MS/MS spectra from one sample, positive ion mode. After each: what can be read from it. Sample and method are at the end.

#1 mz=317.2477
1. [55.055,17] (C4H7+)
2. [57.071,7] (C4H9+)
3. [67.055,19] (C5H7+)
4. [69.071,28] (C5H9+)
5. [79.055,18] (C6H7+)
6. [81.071,23] (C6H9+)
7. [83.086,9] (C6H11+)
8. [91.055,23] (C7H7+)
9. [93.070,27] (C7H9+)
10. [95.086,15] (C7H11+)
11. [105.070,44] (C8H9+)
12. [107.086,23] (C8H11+)
13. [109.065,9] (C7H9O+)
14. [109.102,7] (C8H13+)
15. [117.070,5] (C9H9+)
16. [119.086,38] (C9H11+)
17. [121.065,23] (C8H9O+)
18. [121.101,9] (C9H13+)
19. [123.081,4] (C8H11O+)
20. [131.086,9] (C10H11+)
21. [133.101,19] (C10H13+)
22. [135.081,19] (C9H11O+)
23. [135.117,8] (C10H15+)
24. [145.101,10] (C11H13+)
25. [147.117,11] (C11H15+)
26. [149.096,4] (C10H13O+)
27. [159.117,7] (C12H15+)
28. [161.133,14] (C12H17+)
29. [163.112,13] (C11H15O+)
30. [165.128,5] (C11H17O+)
31. [175.148,7] (C13H19+)
32. [177.128,18] (C12H17O+)
33. [189.164,4] (C14H21+)
34. [289.253,18] (C20H33O+ (CO lost))
35. [299.238,4] (C21H31O+ (H2O lost))
36. [317.248,100] (C21H33O2+ (precursor))
Annotation: The ion is C21H33O2+. Confidence 0.99. Energy setting: 27.5.

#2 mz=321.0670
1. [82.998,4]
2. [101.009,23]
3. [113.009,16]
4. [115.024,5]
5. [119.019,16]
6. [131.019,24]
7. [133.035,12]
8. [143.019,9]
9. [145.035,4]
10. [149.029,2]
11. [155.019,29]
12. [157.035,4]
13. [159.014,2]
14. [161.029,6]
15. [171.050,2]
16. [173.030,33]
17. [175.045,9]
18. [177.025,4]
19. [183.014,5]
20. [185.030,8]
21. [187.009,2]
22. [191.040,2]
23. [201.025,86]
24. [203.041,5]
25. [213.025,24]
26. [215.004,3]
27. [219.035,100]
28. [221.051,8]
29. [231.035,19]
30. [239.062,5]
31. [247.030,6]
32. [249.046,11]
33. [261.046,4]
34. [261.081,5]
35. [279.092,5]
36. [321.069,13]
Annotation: Unassigned. Energy setting: 27.5.

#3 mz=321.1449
1. [67.055,10] (C5H7+)
2. [72.082,2]
3. [91.055,2]
4. [94.066,10] (C6H8N+)
5. [122.060,30] (C7H8NO+)
6. [136.076,59] (C8H10NO+)
7. [164.071,100] (C9H10NO2+)
8. [182.081,69] (C9H12NO3+)
Annotation: The ion is C16H21N2O5+. Confidence 0.98. Energy setting: 27.5.

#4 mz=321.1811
1. [55.055,5]
2. [67.055,5] (C5H7+)
3. [69.071,4]
4. [79.055,6] (C6H7+)
5. [81.071,7] (C6H9+)
6. [83.086,2] (C6H11+)
7. [84.081,2]
8. [86.097,93] (C5H12N+)
9. [91.055,6] (C7H7+)
10. [93.070,8] (C7H9+)
11. [95.050,2]
12. [95.086,9] (C7H11+)
13. [97.065,2]
14. [103.055,4]
15. [105.070,6] (C8H9+)
16. [107.049,3]
17. [107.086,5] (C8H11+)
18. [109.065,3]
19. [109.101,4] (C8H13+)
20. [119.086,6] (C9H11+)
21. [120.081,100] (C8H10N+)
22. [121.101,4] (C9H13+)
23. [128.107,46] (C7H14NO+)
24. [131.086,4] (C10H11+)
25. [133.101,5] (C10H13+)
26. [135.117,2] (C10H15+)
27. [145.101,5] (C11H13+)
28. [147.117,3] (C11H15+)
29. [151.111,3] (C10H15O+)
30. [156.102,10] (C8H14NO2+)
31. [157.102,3]
32. [159.117,3]
33. [166.087,56] (C9H12NO2+)
34. [171.116,2]
35. [229.158,3]
36. [303.229,2]
Annotation: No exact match. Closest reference: 2-pentanamido-3-phenylpropanoic acid, CCCCC(=O)NC(Cc1ccccc1)C(=O)O ([M+H]+ 250.1438), shifted by +71.0371 (+C3H5NO). 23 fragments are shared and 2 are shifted. Ion C17H25N2O4+, neutral C17H24N2O4. Treat the relationship as a lead only. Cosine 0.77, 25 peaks. Energy setting: 27.5.

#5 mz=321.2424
1. [55.055,30] (C4H7+)
2. [67.055,48] (C5H7+)
3. [69.071,28] (C5H9+)
4. [79.055,41] (C6H7+)
5. [81.071,100] (C6H9+)
6. [83.050,18] (C5H7O+)
7. [83.086,16] (C6H11+)
8. [85.065,16] (C5H9O+)
9. [91.055,36] (C7H7+)
10. [93.071,65] (C7H9+)
11. [95.050,14] (C6H7O+)
12. [95.086,78] (C7H11+)
13. [97.065,18] (C6H9O+)
14. [105.070,56] (C8H9+)
15. [107.086,96] (C8H11+)
16. [109.065,16] (C7H9O+)
17. [109.102,38] (C8H13+)
18. [117.070,15] (C9H9+)
19. [119.086,72] (C9H11+)
20. [121.101,37] (C9H13+)
21. [125.096,21] (C8H13O+)
22. [131.086,31] (C10H11+)
23. [133.101,38] (C10H13+)
24. [135.117,47] (C10H15+)
25. [141.091,15] (C8H13O2+)
26. [145.101,44] (C11H13+)
27. [147.117,30] (C11H15+)
28. [149.132,26] (C11H17+)
29. [151.112,17] (C10H15O+)
30. [159.117,41] (C12H15+)
31. [161.133,18] (C12H17+)
32. [173.133,19] (C13H17+)
33. [201.164,18] (C15H21+)
34. [285.221,25] (C20H29O+ (2 H2O lost))
35. [303.233,40] (C20H31O2+ (H2O lost))
36. [321.242,24] (C20H33O3+ (precursor))
Annotation: The ion is C20H33O3+. Confidence 1.00. Energy setting: 27.5.

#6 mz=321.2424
1. [55.055,15] (C4H7+)
2. [67.055,23] (C5H7+)
3. [69.071,11] (C5H9+)
4. [79.055,34] (C6H7+)
5. [81.071,100] (C6H9+)
6. [83.086,9] (C6H11+)
7. [85.065,9] (C5H9O+)
8. [91.055,29] (C7H7+)
9. [93.070,57] (C7H9+)
10. [95.086,40] (C7H11+)
11. [97.065,11] (C6H9O+)
12. [105.070,42] (C8H9+)
13. [107.086,51] (C8H11+)
14. [109.065,15] (C7H9O+)
15. [109.101,32] (C8H13+)
16. [111.081,13] (C7H11O+)
17. [119.086,36] (C9H11+)
18. [121.101,25] (C9H13+)
19. [123.080,11] (C8H11O+)
20. [123.117,7] (C9H15+)
21. [131.086,14] (C10H11+)
22. [133.101,23] (C10H13+)
23. [135.117,31] (C10H15+)
24. [145.101,21] (C11H13+)
25. [147.117,27] (C11H15+)
26. [149.133,9] (C11H17+)
27. [151.111,15] (C10H15O+)
28. [157.102,8] (C12H13+)
29. [159.117,12] (C12H15+)
30. [161.133,8] (C12H17+)
31. [173.132,12] (C13H17+)
32. [175.148,16] (C13H19+)
33. [193.159,8] (C13H21O+)
34. [221.154,8] (C14H21O2+)
35. [303.232,9] (C20H31O2+ (H2O lost))
36. [321.242,23] (C20H33O3+ (precursor))
Annotation: The ion is C20H33O3+. Confidence 1.00. Energy setting: 27.5.

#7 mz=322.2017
1. [67.055,6] (C5H7+)
2. [69.071,14] (C5H9+)
3. [70.066,8]
4. [71.050,4]
5. [72.081,4]
6. [79.055,13] (C6H7+)
7. [81.071,7] (C6H9+)
8. [83.050,4] (C5H7O+)
9. [84.081,4] (C5H10N+)
10. [86.097,100] (C5H12N+)
11. [91.055,13] (C7H7+)
12. [93.071,16] (C7H9+)
13. [95.086,5] (C7H11+)
14. [105.070,18] (C8H9+)
15. [107.050,5] (C7H7O+)
16. [107.086,19] (C8H11+)
17. [109.065,4] (C7H9O+)
18. [117.070,8] (C9H9+)
19. [119.086,8] (C9H11+)
20. [121.065,5] (C8H9O+)
21. [121.102,8] (C9H13+)
22. [129.070,5] (C10H9+)
23. [131.086,28] (C10H11+)
24. [132.102,24] (C6H14NO2+)
25. [145.101,21] (C11H13+)
26. [147.117,5] (C11H15+)
27. [149.096,43] (C10H13O+)
28. [163.112,13] (C11H15O+)
29. [167.107,6]
30. [173.096,6] (C12H13O+)
31. [191.107,12] (C12H15O2+)
32. [258.185,7] (C17H24NO+ (CH2O2 + H2O lost))
33. [276.196,27] (C17H26NO2+ (CH2O2 lost))
34. [294.206,6]
35. [304.191,5] (C18H26NO3+ (H2O lost))
36. [322.202,27] (C18H28NO4+ (precursor))
Annotation: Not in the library, but it fragments like JA-L-Ile (CCC=CCC1C(=O)CCC1CC(=O)NC(C(=O)O)C(C)CC) offset by -2.0157 = -H2. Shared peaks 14, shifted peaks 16. Likely C18H27NO4, observed as [M+H]+. The scaffold is a hypothesis. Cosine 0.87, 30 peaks. Energy setting: 27.5.

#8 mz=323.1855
1. [55.055,20] (C4H7+)
2. [57.034,18]
3. [67.055,37] (C5H7+)
4. [69.034,42] (C4H5O+)
5. [69.071,20] (C5H9+)
6. [79.055,37] (C6H7+)
7. [81.034,23] (C5H5O+)
8. [81.071,73] (C6H9+)
9. [85.029,62]
10. [91.055,48] (C7H7+)
11. [93.070,68] (C7H9+)
12. [95.086,57] (C7H11+)
13. [97.029,22] (C5H5O2+)
14. [97.065,17] (C6H9O+)
15. [105.070,100] (C8H9+)
16. [107.086,50] (C8H11+)
17. [109.102,26] (C8H13+)
18. [117.070,18] (C9H9+)
19. [119.086,68] (C9H11+)
20. [121.101,26] (C9H13+)
21. [131.086,36] (C10H11+)
22. [133.101,48] (C10H13+)
23. [135.117,22] (C10H15+)
24. [143.085,24] (C11H11+)
25. [145.101,29] (C11H13+)
26. [147.117,27] (C11H15+)
27. [157.101,18] (C12H13+)
28. [159.117,67] (C12H15+)
29. [161.133,92] (C12H17+)
30. [173.133,30] (C13H17+)
31. [177.127,21]
32. [179.143,27]
33. [185.133,24]
34. [287.164,17]
35. [305.175,26]
36. [323.185,83] (C18H27O5+ (precursor))
Annotation: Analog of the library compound (CC1C2=CC(=O)OC2(O)CC2C1C(O)CC1C(C)(CO)CCCC21C); mass difference -28.0313, -C2H4. 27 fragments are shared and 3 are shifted. Ion C18H27O5+, neutral C18H26O5. Treat the relationship as a lead only. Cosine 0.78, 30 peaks. Energy setting: 27.5.

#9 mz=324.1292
1. [55.055,2]
2. [60.045,12]
3. [69.034,24] (C4H5O+)
4. [70.066,8]
5. [70.988,3]
6. [72.082,15]
7. [74.061,7]
8. [83.061,2]
9. [84.045,5]
10. [84.081,9]
11. [85.029,16] (C4H5O2+)
12. [86.061,3]
13. [86.097,8]
14. [87.056,3]
15. [97.029,2]
16. [99.045,27] (C5H7O2+)
17. [102.055,2]
18. [103.055,3]
19. [110.072,3]
20. [113.024,10] (C5H5O3+)
21. [113.071,3]
22. [120.081,47]
23. [127.039,100] (C6H7O3+)
24. [129.103,4]
25. [131.082,11]
26. [137.060,8] (C8H9O2+)
27. [144.081,2]
28. [145.050,36] (C6H9O4+)
29. [159.076,6]
30. [162.055,2]
31. [166.086,13] (C9H12NO2+)
32. [177.102,2]
33. [207.113,12]
34. [235.108,3]
Annotation: The ion is C12H22NO9+. Confidence 0.98. Energy setting: 27.5.

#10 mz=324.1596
1. [179.086,3] (C14H11+)
2. [189.069,3] (C15H9+)
3. [190.078,5]
4. [191.086,4] (C15H11+)
5. [202.078,6]
6. [203.085,5] (C16H11+)
7. [207.081,5] (C15H11O+)
8. [218.073,39] (C16H10O+•)
9. [218.096,4]
10. [219.080,9] (C16H11O+)
11. [221.062,2]
12. [221.096,7] (C16H13O+)
13. [229.076,2]
14. [233.096,100] (C17H13O+ (C3H9NO2 lost))
15. [234.104,18] (C17H14O+•)
16. [235.076,19] (C16H11O2+ (C4H11NO lost))
17. [236.083,3]
18. [250.099,21] (C17H14O2+•)
19. [250.123,32]
20. [265.123,27] (C18H17O2+ (C2H5NO lost))
21. [292.134,4]
22. [324.160,3] (C20H22NO3+ (precursor))
Annotation: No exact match. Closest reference: N-Nornuciferine hydrochloride(4846-19-9 free base), COc1cc2c3c(c1OC)-c1ccccc1CC3NCC2 ([M+H]+ 282.1489), shifted by +42.0106 (+C2H2O). (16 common, 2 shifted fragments) So [M+H]+ of C20H21NO3. The scaffold is a hypothesis. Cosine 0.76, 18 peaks. Energy setting: 27.5.

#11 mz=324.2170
1. [67.055,7] (C5H7+)
2. [69.071,12] (C5H9+)
3. [79.055,4] (C6H7+)
4. [81.071,9] (C6H9+)
5. [83.050,2] (C5H7O+)
6. [86.097,100] (C5H12N+)
7. [91.055,11] (C7H7+)
8. [93.070,12] (C7H9+)
9. [95.050,3] (C6H7O+)
10. [95.061,5]
11. [95.086,3] (C7H11+)
12. [105.070,17] (C8H9+)
13. [107.086,4] (C8H11+)
14. [109.065,9] (C7H9O+)
15. [109.101,3] (C8H13+)
16. [111.081,3] (C7H11O+)
17. [112.087,3]
18. [119.086,6] (C9H11+)
19. [121.102,2] (C9H13+)
20. [128.107,5] (C7H14NO+)
21. [131.086,4] (C10H11+)
22. [132.102,30] (C6H14NO2+)
23. [133.101,19] (C10H13+)
24. [147.117,13] (C11H15+)
25. [151.076,4]
26. [151.112,43] (C10H15O+)
27. [175.112,3] (C12H15O+)
28. [193.123,4] (C12H17O2+)
29. [260.200,6]
30. [278.212,28] (C17H28NO2+ (CH2O2 lost))
31. [306.207,5] (C18H28NO3+ (H2O lost))
32. [324.217,13] (C18H30NO4+ (precursor))
Annotation: Level 2: JA-L-Ile | C18H29NO4 | [M+H]+ | CCC=CCC1C(=O)CCC1CC(=O)NC(C(=O)O)C(C)CC Stereochemistry is not determined. Energy setting: 27.5.

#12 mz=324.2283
1. [56.050,2]
2. [58.066,4] (C3H8N+)
3. [60.045,3]
4. [69.034,3]
5. [70.066,15] (C4H8N+)
6. [72.082,100] (C4H10N+)
7. [74.061,3]
8. [84.045,7] (C4H6NO+)
9. [84.081,20] (C5H10N+)
10. [85.029,4]
11. [86.097,11] (C5H12N+)
12. [91.055,3]
13. [95.061,3]
14. [98.061,5] (C5H8NO+)
15. [100.076,9] (C5H10NO+)
16. [102.055,3]
17. [110.071,6] (C5H8N3+)
18. [112.076,6] (C6H10NO+)
19. [112.113,6] (C7H14N+)
20. [115.087,3]
21. [120.081,18] (C8H10N+)
22. [122.072,4] (C6H8N3+)
23. [129.103,7] (C6H13N2O+)
24. [130.086,4]
25. [136.076,21] (C8H10NO+)
26. [137.060,93] (C8H9O2+)
27. [144.048,3]
28. [145.035,3]
29. [179.071,12] (C10H11O3+)
30. [180.077,4]
31. [181.081,3]
32. [207.113,9] (C11H15N2O2+)
33. [236.128,94] (C13H18NO3+ (C4H12N2 lost))
34. [253.155,16] (C13H21N2O3+ (C4H9N lost))
35. [307.202,41] (C17H27N2O3+ (NH3 lost))
36. [324.229,51] (C17H30N3O3+ (precursor))
Annotation: C17H30N3O3+; most likely C17H29N3O3 as [M+H]+. No structure assigned. Confidence 0.95. Energy setting: 27.5.
Possible structures for C17H29N3O3 [M+H]+ (probability): COc1cc(CCC(=O)NCCCCNCCCN)ccc1O (in silico): 0.08; COc1cc(CCC(=O)NCCCNCCCCN)ccc1O (in silico): 0.06; COc1ccc(CCC(=O)NCCCNCCCCN)cc1O (in silico): 0.03; none of these: 0.83

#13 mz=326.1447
1. [56.050,2]
2. [59.050,39] (C3H7O+)
3. [69.034,4]
4. [70.066,17]
5. [72.082,12]
6. [84.045,4]
7. [84.082,9]
8. [85.029,9] (C4H5O2+)
9. [86.097,8]
10. [87.045,10] (C4H7O2+)
11. [95.061,2]
12. [97.029,4]
13. [98.985,60]
14. [101.060,14] (C5H9O2+)
15. [110.072,4]
16. [112.113,2]
17. [115.039,46] (C5H7O3+)
18. [120.081,3]
19. [127.038,2]
20. [129.055,100] (C6H9O3+)
21. [129.102,5]
22. [147.065,51] (C6H11O4+)
23. [174.993,6]
24. [180.087,4]
25. [213.123,2]
26. [287.056,2]
27. [288.059,3]
Annotation: C12H24NO9+; most likely C12H20O9 as [M+NH4]+. No structure assigned. Confidence 0.96. Energy setting: 27.5.

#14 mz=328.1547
1. [58.065,1]
2. [70.065,4] (C4H8N+)
3. [70.069,1]
4. [72.080,4] (C4H10N+)
5. [84.080,1]
6. [86.096,2]
7. [95.060,2]
8. [98.983,19]
9. [107.048,1]
10. [151.074,2]
11. [152.071,4] (C8H10NO2+)
12. [165.091,14] (C10H13O2+)
13. [174.991,2]
14. [179.105,1]
15. [192.102,4] (C11H14NO2+)
16. [284.091,1]
17. [294.112,2]
18. [296.093,3]
19. [297.101,2]
20. [298.107,3]
21. [299.116,1]
22. [310.144,1]
23. [312.123,59] (C18H18NO4+ (CH4 lost))
24. [313.131,24] (C18H19NO4+•)
25. [328.155,100] (C19H22NO4+ (precursor))
Annotation: The ion is C19H22NO4+. Confidence 1.00. Energy setting: 27.5.
Possible structures for C19H21NO4 [M+H]+ (probability): COc1cc2c(cc1OC)C1CC(=O)C3=C(CCCC3=O)N1CC2: 0.07; COc1ccc(C2=NCCc3cc(OC)c(OC)cc32)cc1OC: 0.07; COc1cc2c(cc1OC)C1CCc3cc(O)c(O)cc3N1CC2 (in silico): 0.06; none of these: 0.80

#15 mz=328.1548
1. [58.066,7] (C3H8N+)
2. [59.050,3]
3. [70.066,21] (C4H8N+)
4. [72.082,6] (C4H10N+)
5. [84.082,3]
6. [86.097,4] (C5H12N+)
7. [98.985,28]
8. [103.040,2]
9. [103.076,3]
10. [107.050,3]
11. [148.076,4]
12. [165.091,4] (C10H13O2+)
13. [169.134,4]
14. [176.071,7] (C10H10NO2+)
15. [177.079,8]
16. [192.102,100] (C11H14NO2+)
17. [197.129,3]
18. [328.155,36] (C19H22NO4+ (precursor))
Annotation: C19H22NO4+; most likely C19H21NO4 as [M+H]+. No structure assigned. Confidence 0.97. Energy setting: 27.5.
Possible structures for C19H21NO4 [M+H]+ (probability): Spinosine, COc1cc2c(cc1OC)C1Cc3cc(O)c(O)cc3CN1CC2: 0.33; COc1cc2c(cc1OC)C1Cc3ccc(O)c(O)c3CN1CC2: 0.05; none of these: 0.62

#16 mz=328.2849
1. [55.055,3]
2. [56.050,5] (C3H6N+)
3. [60.045,13] (C2H6NO+)
4. [67.055,4]
5. [69.071,3]
6. [74.061,100] (C3H8NO+)
7. [81.071,3]
8. [86.061,3]
9. [95.086,3]
10. [98.985,15]
11. [116.107,3]
12. [328.286,4] (C19H38NO3+ (precursor))
Annotation: The ion is C19H38NO3+. Confidence 1.00. Energy setting: 27.5.

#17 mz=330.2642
1. [53.039,4] (C4H5+)
2. [55.019,6] (C3H3O+)
3. [55.055,54] (C4H7+)
4. [57.071,3]
5. [67.055,19] (C5H7+)
6. [69.034,10] (C4H5O+)
7. [69.071,12] (C5H9+)
8. [69.979,12]
9. [71.086,7] (C5H11+)
10. [79.055,13] (C6H7+)
11. [81.071,20] (C6H9+)
12. [83.050,5] (C5H7O+)
13. [83.086,37] (C6H11+)
14. [85.065,4]
15. [91.055,4] (C7H7+)
16. [93.071,10] (C7H9+)
17. [95.086,4]
18. [97.102,81] (C7H13+)
19. [98.985,62]
20. [99.081,7] (C6H11O+)
21. [105.070,7] (C8H9+)
22. [107.086,24] (C8H11+)
23. [109.102,5] (C8H13+)
24. [117.070,4] (C9H9+)
25. [121.101,5] (C9H13+)
26. [125.096,67] (C8H13O+)
27. [135.080,8] (C9H11O+)
28. [143.107,4]
29. [151.112,7] (C10H15O+)
30. [153.092,3]
31. [163.112,4]
32. [171.102,21] (C9H15O3+)
33. [189.112,100] (C9H17O4+)
34. [259.206,6] (C18H27O+ (H9NO3 lost))
35. [277.216,62] (C18H29O2+ (2 H2O + NH3 lost))
36. [295.227,12]
Annotation: C18H36NO4+; most likely C18H32O4 as [M+NH4]+. No structure assigned. Confidence 0.96. Energy setting: 27.5.

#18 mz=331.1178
1. [55.019,4] (C3H3O+)
2. [98.985,40]
3. [133.065,4] (C9H9O+)
4. [137.060,3]
5. [151.039,52] (C8H7O3+)
6. [151.075,5] (C9H11O2+)
7. [161.060,16] (C10H9O2+)
8. [179.070,20] (C10H11O3+)
9. [189.054,3]
10. [207.065,100] (C11H11O4+)
Annotation: C18H19O6+; most likely C18H18O6 as [M+H]+. No structure assigned. Confidence 0.97. Energy setting: 27.5.
Possible structures for C18H18O6 [M+H]+ (probability): 1,4-bis(2-hydroxy-4-methoxyphenyl)butane-1,4-dione, COc1ccc(C(=O)CCC(=O)c2ccc(OC)cc2O)c(O)c1: 0.35; none of these: 0.65

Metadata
Source given for the study: Lycium chinense
MS platform: Q Exactive
Dataset: Reference metabolome of Lycium chinense, several tissues, redundant spectra removed
